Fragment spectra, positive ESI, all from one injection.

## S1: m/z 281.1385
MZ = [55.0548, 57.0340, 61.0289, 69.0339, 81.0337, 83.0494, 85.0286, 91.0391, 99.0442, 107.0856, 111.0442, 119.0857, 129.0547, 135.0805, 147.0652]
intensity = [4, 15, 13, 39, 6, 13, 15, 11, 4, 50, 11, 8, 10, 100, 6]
label = ["", "C3H5O+", "C2H5O2+", "C4H5O+", "C5H5O+", "C5H7O+", "C4H5O2+", "C3H7O3+", "", "C8H11+", "C6H7O2+", "C9H11+", "C6H9O3+", "C9H11O+", "C6H11O4+"]
What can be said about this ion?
The ion is C15H21O5+. Confidence 1.00. Eluted at 5.6 min.
Possible structures for C15H22O6 [M+H-H2O]+ (probability): Cc1ccc(C2OC(CO)C(O)C(C(O)CO)O2)cc1C: 27%; Cc1ccc(C2OCC(O)C(C(O)C(O)CO)O2)cc1C: 9%; Cc1ccc(C2OCC(O)C(C(O)C(O)CO)O2)c(C)c1: 7%; not listed: 57%

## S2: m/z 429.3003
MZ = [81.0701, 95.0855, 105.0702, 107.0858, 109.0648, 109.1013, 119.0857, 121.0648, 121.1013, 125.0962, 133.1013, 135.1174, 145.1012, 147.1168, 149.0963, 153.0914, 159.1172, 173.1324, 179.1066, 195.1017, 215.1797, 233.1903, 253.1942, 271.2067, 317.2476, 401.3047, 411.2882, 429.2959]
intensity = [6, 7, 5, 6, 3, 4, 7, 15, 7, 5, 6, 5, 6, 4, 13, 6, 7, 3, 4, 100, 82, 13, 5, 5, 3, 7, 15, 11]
label = ["C6H9+", "C7H11+", "C8H9+", "C8H11+", "", "", "C9H11+", "C8H9O+", "", "C8H13O+", "C10H13+", "", "C11H13+", "C11H15+", "C10H13O+", "C9H13O2+", "C12H15+", "", "C11H15O2+", "C11H15O3+", "C16H23+", "C16H25O+", "", "C19H27O+", "", "C26H41O3+ loss of CO", "", "precursor"]
Identity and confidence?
The ion is C27H41O4+. Confidence 0.99. Eluted at 5.4 min.

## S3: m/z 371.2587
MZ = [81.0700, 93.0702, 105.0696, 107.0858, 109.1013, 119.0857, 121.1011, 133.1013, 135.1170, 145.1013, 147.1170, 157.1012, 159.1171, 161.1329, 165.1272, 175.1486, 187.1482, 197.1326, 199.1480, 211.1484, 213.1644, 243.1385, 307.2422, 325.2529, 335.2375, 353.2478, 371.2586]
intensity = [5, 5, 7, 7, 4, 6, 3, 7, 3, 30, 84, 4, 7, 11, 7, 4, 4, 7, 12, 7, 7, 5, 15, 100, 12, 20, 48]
label = ["C6H9+", "C7H9+", "C8H9+", "C8H11+", "", "C9H11+", "", "C10H13+", "", "C11H13+", "C11H15+", "", "C12H15+", "C12H17+", "C11H17O+", "", "", "C15H17+", "C15H19+", "C16H19+", "C16H21+", "C16H19O2+", "C23H31+ loss of CH2O2 + H2O", "C23H33O+ loss of CH2O2", "C24H31O+ loss of 2 H2O", "C24H33O2+ loss of H2O", "precursor"]
What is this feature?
The ion is C24H35O3+. Confidence 1.00. Eluted at 5.5 min.

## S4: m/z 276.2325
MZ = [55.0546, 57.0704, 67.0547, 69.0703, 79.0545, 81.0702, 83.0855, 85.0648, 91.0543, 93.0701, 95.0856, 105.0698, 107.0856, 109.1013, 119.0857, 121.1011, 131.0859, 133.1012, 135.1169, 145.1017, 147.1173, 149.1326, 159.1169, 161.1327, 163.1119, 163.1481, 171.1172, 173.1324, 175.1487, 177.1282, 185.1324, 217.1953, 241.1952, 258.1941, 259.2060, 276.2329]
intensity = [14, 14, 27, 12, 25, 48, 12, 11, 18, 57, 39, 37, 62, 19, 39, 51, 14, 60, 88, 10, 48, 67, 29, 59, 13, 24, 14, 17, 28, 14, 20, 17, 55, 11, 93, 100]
label = ["C4H7+", "C4H9+", "C5H7+", "C5H9+", "C6H7+", "C6H9+", "C6H11+", "C5H9O+", "C7H7+", "C7H9+", "C7H11+", "C8H9+", "C8H11+", "C8H13+", "C9H11+", "", "C10H11+", "C10H13+", "", "C11H13+", "C11H15+", "C11H17+", "C12H15+", "C12H17+", "C11H15O+", "C12H19+", "", "C13H17+", "C13H19+", "C12H17O+ loss of C6H13N", "", "C16H25+ loss of C2H5NO", "C18H25+ loss of H2O + NH3", "", "C18H27O+ loss of NH3", "precursor"]
Best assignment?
The ion is C18H30NO+. Confidence 0.97. Eluted at 5.4 min.

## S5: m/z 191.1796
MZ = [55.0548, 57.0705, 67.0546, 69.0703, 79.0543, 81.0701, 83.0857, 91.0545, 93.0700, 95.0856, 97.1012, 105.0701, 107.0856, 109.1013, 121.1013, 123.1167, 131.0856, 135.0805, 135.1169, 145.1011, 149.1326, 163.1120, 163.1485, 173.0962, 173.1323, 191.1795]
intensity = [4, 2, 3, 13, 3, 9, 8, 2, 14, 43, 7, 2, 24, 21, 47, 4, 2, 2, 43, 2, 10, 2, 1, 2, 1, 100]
label = ["C4H7+", "C4H9+", "C5H7+", "C5H9+", "C6H7+", "C6H9+", "C6H11+", "", "C7H9+ loss of C7H14", "C7H11+ loss of C7H12", "C7H13+ loss of C7H10", "C8H9+ loss of C6H14", "C8H11+ loss of C6H12", "C8H13+ loss of C6H10", "", "C9H15+ loss of C5H8", "", "", "", "", "C11H17+ loss of C3H6", "", "", "", "", "precursor"]
Best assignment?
The ion is C14H23+. Confidence 1.00. Eluted at 5.5 min.

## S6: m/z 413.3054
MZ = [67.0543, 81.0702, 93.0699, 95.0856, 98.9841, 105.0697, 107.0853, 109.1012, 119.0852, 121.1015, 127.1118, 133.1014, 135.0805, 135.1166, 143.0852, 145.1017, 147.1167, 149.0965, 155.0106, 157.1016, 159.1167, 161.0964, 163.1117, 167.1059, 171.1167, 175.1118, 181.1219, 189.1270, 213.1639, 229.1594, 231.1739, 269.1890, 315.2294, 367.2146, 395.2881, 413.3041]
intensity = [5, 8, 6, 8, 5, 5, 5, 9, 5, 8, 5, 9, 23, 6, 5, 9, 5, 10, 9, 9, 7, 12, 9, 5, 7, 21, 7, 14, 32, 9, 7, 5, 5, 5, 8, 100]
label = ["C5H7+", "C6H9+", "C7H9+", "C7H11+", "", "C8H9+", "C8H11+", "C8H13+", "C9H11+", "", "C8H15O+", "C10H13+", "C9H11O+", "", "C11H11+", "C11H13+", "C11H15+", "C10H13O+", "", "C12H13+", "C12H15+", "C11H13O+", "C11H15O+", "C10H15O2+", "C13H15+", "C12H15O+", "C11H17O2+", "C13H17O+", "C16H21+", "C16H21O+", "C16H23O+", "", "", "", "", "precursor"]
What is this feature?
The ion is C27H41O3+. Confidence 0.99. Eluted at 5.4 min.

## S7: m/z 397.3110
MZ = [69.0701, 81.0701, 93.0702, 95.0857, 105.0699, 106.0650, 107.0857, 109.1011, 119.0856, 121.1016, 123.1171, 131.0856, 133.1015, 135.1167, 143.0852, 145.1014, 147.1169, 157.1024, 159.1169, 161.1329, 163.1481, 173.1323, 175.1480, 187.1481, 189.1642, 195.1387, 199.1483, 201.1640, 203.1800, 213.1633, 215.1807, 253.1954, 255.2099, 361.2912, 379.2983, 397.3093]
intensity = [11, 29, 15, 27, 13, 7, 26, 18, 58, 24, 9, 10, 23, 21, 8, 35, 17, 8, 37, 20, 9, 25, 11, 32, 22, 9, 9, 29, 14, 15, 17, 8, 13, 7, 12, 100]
label = ["C5H9+", "C6H9+", "C7H9+", "C7H11+", "C8H9+", "", "C8H11+", "C8H13+", "C9H11+", "", "C9H15+", "C10H11+", "C10H13+", "", "C11H11+", "C11H13+", "C11H15+", "", "C12H15+", "C12H17+", "C12H19+", "C13H17+", "C13H19+", "C14H19+", "C14H21+", "C12H19O2+", "C15H19+", "C15H21+", "C15H23+", "C16H21+", "", "C19H25+", "", "", "", "precursor"]
Identity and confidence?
The ion is C27H41O2+. Confidence 1.00. Eluted at 5.5 min.

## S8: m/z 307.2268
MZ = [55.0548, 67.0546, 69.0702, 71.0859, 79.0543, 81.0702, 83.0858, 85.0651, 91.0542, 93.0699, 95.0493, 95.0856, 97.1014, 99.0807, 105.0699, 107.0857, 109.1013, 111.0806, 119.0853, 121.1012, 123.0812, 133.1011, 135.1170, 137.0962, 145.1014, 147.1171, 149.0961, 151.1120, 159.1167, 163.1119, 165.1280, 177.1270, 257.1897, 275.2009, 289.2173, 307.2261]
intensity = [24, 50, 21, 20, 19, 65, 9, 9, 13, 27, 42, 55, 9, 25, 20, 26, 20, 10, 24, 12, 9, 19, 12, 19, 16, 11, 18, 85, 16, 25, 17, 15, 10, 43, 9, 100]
label = ["C4H7+", "C5H7+", "C5H9+", "C5H11+", "C6H7+", "C6H9+", "C6H11+", "", "C7H7+", "C7H9+", "C6H7O+", "C7H11+", "C7H13+", "C6H11O+", "C8H9+", "C8H11+", "C8H13+", "C7H11O+", "C9H11+", "", "C8H11O+", "C10H13+", "", "C9H13O+", "C11H13+", "C11H15+", "C10H13O+", "C10H15O+", "C12H15+", "C11H15O+", "C11H17O+", "C12H17O+", "", "C18H27O2+ loss of CH4O", "C19H29O2+ loss of H2O", "precursor"]
What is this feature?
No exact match. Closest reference: FA 18:3;O2 ([M+H-H2O]+ 293.2111), shifted by +14.0157 (+CH2). (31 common, 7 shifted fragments) Ion formula C19H31O3+. Reads as one more CH2 (methylated form or homolog). Treat the relationship as a lead only. Eluted at 5.6 min.

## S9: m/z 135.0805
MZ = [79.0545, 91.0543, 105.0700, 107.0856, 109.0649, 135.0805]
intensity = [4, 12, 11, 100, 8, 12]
label = ["C6H7+ loss of C3H4O", "C7H7+ loss of C2H4O", "C8H9+ loss of CH2O", "C8H11+ loss of CO", "C7H9O+ loss of C2H2", "precursor"]
Which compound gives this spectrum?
The ion is C9H11O+. Confidence 1.00. Eluted at 5.6 min.

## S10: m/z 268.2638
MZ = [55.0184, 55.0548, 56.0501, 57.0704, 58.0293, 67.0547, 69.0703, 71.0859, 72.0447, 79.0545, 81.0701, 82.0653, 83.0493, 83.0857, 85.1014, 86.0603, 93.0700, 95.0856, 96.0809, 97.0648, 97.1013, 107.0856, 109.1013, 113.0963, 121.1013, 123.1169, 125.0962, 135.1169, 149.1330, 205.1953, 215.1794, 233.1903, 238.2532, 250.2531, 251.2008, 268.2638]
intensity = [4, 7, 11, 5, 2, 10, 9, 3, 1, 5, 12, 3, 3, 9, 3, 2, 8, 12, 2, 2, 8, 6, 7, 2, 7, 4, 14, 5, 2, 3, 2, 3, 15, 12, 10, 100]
label = ["C3H3O+", "C4H7+", "C3H6N+", "C4H9+", "C2H4NO+", "C5H7+", "C5H9+", "C5H11+", "C3H6NO+", "C6H7+", "C6H9+", "C5H8N+", "C5H7O+", "C6H11+", "C6H13+", "C4H8NO+", "C7H9+", "C7H11+", "C6H10N+", "C6H9O+", "C7H13+", "C8H11+", "C8H13+", "C7H13O+", "", "C9H15+", "C8H13O+", "", "", "C15H25+ loss of C2H9NO", "", "", "C16H32N+ loss of CH2O", "C17H32N+ loss of H2O", "", "precursor"]
Identity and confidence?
The ion is C17H34NO+. Confidence 1.00. Eluted at 5.6 min.

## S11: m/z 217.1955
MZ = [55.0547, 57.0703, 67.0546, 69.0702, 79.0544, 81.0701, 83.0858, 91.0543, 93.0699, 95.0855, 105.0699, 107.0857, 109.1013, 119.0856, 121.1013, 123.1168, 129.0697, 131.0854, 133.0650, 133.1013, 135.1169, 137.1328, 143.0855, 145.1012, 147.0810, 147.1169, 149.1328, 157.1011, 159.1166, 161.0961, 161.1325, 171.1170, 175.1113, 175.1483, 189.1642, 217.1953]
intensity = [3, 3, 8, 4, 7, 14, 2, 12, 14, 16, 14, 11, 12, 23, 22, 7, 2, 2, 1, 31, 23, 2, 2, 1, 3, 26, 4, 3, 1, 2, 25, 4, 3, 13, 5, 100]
label = ["C4H7+", "C4H9+", "C5H7+", "C5H9+", "C6H7+", "C6H9+", "C6H11+", "C7H7+", "C7H9+", "C7H11+", "C8H9+", "C8H11+", "C8H13+", "C9H11+ loss of C7H14", "", "C9H15+ loss of C7H10", "", "C10H11+ loss of C6H14", "", "C10H13+ loss of C6H12", "", "C10H17+ loss of C6H8", "", "C11H13+ loss of C5H12", "", "C11H15+ loss of C5H10", "C11H17+ loss of C5H8", "", "C12H15+ loss of C4H10", "", "C12H17+ loss of C4H8", "", "", "C13H19+ loss of C3H6", "C14H21+ loss of C2H4", "precursor"]
Which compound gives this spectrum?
The ion is C16H25+. Confidence 1.00. Eluted at 5.4 min.

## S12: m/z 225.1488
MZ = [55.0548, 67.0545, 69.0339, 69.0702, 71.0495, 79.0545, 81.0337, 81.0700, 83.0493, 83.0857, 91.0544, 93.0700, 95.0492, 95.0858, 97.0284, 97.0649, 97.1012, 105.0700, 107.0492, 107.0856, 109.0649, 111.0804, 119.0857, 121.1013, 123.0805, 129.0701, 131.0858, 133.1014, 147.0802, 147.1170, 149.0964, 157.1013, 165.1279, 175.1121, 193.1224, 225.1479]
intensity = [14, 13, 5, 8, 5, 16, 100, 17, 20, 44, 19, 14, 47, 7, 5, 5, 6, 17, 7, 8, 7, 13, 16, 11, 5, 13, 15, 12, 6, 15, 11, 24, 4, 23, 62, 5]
label = ["C4H7+", "C5H7+", "C4H5O+", "C5H9+", "C4H7O+", "C6H7+", "C5H5O+", "C6H9+", "C5H7O+", "C6H11+", "C7H7+", "C7H9+", "C6H7O+", "C7H11+", "C5H5O2+", "C6H9O+", "C7H13+", "C8H9+", "C7H7O+", "C8H11+", "C7H9O+", "C7H11O+", "C9H11+", "", "C8H11O+", "C10H9+ loss of C3H12O3", "C10H11+ loss of C3H10O3", "C10H13+ loss of C3H8O3", "C10H11O+ loss of C3H10O2", "C11H15+ loss of C2H6O3", "C10H13O+ loss of C3H8O2", "C12H13+ loss of CH8O3", "C11H17O+ loss of C2H4O2", "C12H15O+ loss of CH6O2", "C12H17O2+ loss of CH4O", "precursor"]
Best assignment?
Ion C13H21O3+, likely [M+H]+ of C13H20O3; structure open. Confidence 0.97. Eluted at 5.5 min.
Possible structures for C13H20O3 [M+H]+ (probability): methyl 8-(furan-2-yl)octanoate, COC(=O)CCCCCCCc1ccco1: 20%; not listed: 80%

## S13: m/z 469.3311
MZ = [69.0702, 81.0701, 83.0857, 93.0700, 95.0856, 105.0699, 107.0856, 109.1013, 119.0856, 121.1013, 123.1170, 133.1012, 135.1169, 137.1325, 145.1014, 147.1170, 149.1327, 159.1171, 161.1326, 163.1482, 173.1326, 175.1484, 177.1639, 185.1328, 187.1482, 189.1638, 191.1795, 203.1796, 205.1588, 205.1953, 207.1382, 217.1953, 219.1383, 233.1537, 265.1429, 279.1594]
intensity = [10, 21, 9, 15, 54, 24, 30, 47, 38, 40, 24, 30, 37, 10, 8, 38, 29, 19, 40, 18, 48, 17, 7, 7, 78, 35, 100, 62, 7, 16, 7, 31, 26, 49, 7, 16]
label = ["", "C6H9+", "C6H11+", "C7H9+", "C7H11+", "C8H9+", "C8H11+", "C8H13+", "C9H11+", "", "C9H15+", "C10H13+", "", "C10H17+", "C11H13+", "C11H15+", "C11H17+", "C12H15+", "C12H17+", "C12H19+", "C13H17+", "C13H19+", "C13H21+", "", "C14H19+", "C14H21+", "C14H23+", "C15H23+", "", "C15H25+", "C13H19O2+", "C16H25+", "C14H19O2+", "C15H21O2+", "", ""]
Identity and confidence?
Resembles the [M+H-H2O]+ spectrum of 3-O-acetyl-11-hydroxy-beta-boswellic acid (CC(=O)OC1CCC2(C)C(CCC3(C)C2C(O)C=C2C4C(C)C(C)CCC4(C)CCC23C)C1(C)C(=O)O, m/z 497.3625); the precursor differs by -C2H4. (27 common, 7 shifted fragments) Ion formula C30H45O4+. The formula is firmer than the structure. Eluted at 5.4 min.

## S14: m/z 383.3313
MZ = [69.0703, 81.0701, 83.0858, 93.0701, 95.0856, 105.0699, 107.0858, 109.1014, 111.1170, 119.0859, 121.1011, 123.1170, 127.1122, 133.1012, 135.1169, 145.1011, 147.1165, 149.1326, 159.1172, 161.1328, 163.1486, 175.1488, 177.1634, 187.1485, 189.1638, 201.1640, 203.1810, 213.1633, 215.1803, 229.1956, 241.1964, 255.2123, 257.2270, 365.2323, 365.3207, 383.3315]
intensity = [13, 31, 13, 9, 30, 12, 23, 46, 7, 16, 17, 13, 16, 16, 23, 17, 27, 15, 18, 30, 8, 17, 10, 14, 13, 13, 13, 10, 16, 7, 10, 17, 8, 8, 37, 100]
label = ["C5H9+", "C6H9+", "C6H11+", "C7H9+", "C7H11+", "C8H9+", "C8H11+", "C8H13+", "C8H15+", "C9H11+", "", "C9H15+", "C8H15O+", "C10H13+", "", "C11H13+", "C11H15+", "C11H17+", "C12H15+", "C12H17+", "C12H19+", "C13H19+", "C13H21+", "C14H19+", "C14H21+", "C15H21+", "", "C16H21+", "C16H23+", "C17H25+", "", "", "C19H29+", "", "C27H41+ loss of H2O", "precursor"]
Best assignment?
The ion is C27H43O+. Class: Steroids and steroid derivatives. Confidence 1.00. Eluted at 5.5 min.

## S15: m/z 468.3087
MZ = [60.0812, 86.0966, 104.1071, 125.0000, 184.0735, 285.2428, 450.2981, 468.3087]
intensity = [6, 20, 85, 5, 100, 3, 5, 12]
label = ["C3H10N+", "C5H12N+", "C5H14NO+", "C2H6O4P+", "C5H15NO4P+", "", "C22H45NO6P+ loss of H2O", "precursor"]
Identity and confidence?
lysophosphatidylcholine; LPC 14:0; C22H46NO7P; [M+H]+. The spectrum gives chain length, not branching or attachment site. Eluted at 5.7 min.

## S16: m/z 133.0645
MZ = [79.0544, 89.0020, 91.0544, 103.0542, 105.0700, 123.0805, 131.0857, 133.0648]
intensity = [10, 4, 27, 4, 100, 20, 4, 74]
label = ["C6H7+ loss of C3H2O", "", "C7H7+ loss of C2H2O", "C8H7+ loss of CH2O", "C8H9+ loss of CO", "", "", "precursor"]
What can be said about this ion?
The ion is C9H9O+. Class: Benzene and substituted derivatives. Confidence 1.00. Eluted at 5.6 min.

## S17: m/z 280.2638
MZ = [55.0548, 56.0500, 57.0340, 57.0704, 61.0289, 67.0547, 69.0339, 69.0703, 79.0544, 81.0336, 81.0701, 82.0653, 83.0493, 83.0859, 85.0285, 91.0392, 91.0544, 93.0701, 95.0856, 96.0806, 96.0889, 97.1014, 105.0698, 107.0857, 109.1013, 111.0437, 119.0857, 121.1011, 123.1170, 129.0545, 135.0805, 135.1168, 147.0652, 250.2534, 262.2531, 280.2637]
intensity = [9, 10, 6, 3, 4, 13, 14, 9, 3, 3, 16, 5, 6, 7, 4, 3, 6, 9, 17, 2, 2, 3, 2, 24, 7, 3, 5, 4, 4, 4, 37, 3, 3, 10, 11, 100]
label = ["C4H7+", "C3H6N+", "C3H5O+", "C4H9+", "", "C5H7+", "C4H5O+", "C5H9+", "C6H7+", "C5H5O+", "C6H9+", "C5H8N+", "C5H7O+", "C6H11+", "", "", "C7H7+", "C7H9+", "C7H11+", "C6H10N+", "", "C7H13+", "C8H9+", "C8H11+", "C8H13+", "", "C9H11+", "", "C9H15+", "", "C9H11O+", "", "", "C17H32N+ loss of CH2O", "C18H32N+ loss of H2O", "precursor"]
Which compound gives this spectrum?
The ion is C18H34NO+. Confidence 0.92. Eluted at 5.5 min.

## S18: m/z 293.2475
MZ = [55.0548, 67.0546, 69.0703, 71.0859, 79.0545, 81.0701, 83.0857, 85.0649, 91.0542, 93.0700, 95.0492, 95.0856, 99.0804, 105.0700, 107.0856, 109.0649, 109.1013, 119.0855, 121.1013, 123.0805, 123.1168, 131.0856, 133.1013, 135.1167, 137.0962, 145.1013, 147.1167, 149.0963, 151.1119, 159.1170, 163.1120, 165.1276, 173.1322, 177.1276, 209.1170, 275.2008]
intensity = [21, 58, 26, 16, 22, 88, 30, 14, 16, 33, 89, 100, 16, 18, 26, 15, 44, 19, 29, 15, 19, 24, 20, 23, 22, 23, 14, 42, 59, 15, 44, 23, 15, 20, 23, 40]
label = ["C4H7+", "C5H7+", "C5H9+", "C5H11+", "C6H7+", "C6H9+", "C6H11+", "C5H9O+", "C7H7+", "C7H9+", "C6H7O+", "C7H11+", "C6H11O+", "C8H9+", "C8H11+", "C7H9O+", "C8H13+", "C9H11+", "", "C8H11O+", "C9H15+", "C10H11+", "C10H13+", "", "C9H13O+", "C11H13+", "C11H15+", "C10H13O+", "C10H15O+", "C12H15+", "C11H15O+", "C11H17O+", "", "C12H17O+", "", ""]
What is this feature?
The ion is C19H33O2+. Confidence 0.91. Eluted at 5.5 min.

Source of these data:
Source given for the study: environmental samples
Instrument: Q Exactive
Study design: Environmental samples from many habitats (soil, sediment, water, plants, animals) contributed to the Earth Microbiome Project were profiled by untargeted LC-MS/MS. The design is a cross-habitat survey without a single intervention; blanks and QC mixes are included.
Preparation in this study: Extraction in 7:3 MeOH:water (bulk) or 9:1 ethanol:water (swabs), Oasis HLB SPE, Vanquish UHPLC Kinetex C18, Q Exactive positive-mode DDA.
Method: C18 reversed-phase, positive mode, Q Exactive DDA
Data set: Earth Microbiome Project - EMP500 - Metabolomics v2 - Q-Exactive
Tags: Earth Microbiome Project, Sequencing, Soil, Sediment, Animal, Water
